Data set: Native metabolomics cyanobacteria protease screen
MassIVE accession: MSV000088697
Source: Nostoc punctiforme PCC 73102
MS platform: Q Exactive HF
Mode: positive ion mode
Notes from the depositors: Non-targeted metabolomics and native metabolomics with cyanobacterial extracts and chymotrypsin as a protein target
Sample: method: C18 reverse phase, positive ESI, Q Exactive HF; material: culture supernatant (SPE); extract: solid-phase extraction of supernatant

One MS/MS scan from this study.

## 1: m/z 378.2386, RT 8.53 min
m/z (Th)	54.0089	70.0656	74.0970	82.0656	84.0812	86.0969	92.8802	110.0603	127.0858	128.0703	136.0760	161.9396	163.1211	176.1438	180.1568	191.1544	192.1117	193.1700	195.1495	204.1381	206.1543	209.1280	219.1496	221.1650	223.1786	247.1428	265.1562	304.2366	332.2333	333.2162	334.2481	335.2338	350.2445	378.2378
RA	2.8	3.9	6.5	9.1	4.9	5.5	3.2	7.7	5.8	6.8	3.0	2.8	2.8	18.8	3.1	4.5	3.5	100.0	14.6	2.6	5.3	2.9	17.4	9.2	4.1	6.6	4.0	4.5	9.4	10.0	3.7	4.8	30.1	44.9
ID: C20H32N3O4+; most likely C20H31N3O4 as [M+H]+. No structure assigned. (p = 0.80).
Peak formulas, by exact mass: 378.2378 C20H32N3O4+ precursor | 350.2445 C19H32N3O3+ loss of CO | 335.2338 C19H31N2O3+ loss of HNCO | 332.2333 C19H30N3O2+ loss of CH2O2 | 265.1562 C14H21N2O3+ | 221.1650 C13H21N2O+ | 219.1496 C13H19N2O+ | 206.1543 C13H20NO+ | 195.1495 C11H19N2O+ | 193.1700 C12H21N2+ | 191.1544 C12H19N2+ | 176.1438 C12H18N+ | 128.0703 C6H10NO2+ | 110.0603 C6H8NO+ | 86.0969 C5H12N+ | 84.0812 C5H10N+ | 82.0656 C5H8N+ | 74.0970 C4H12N+
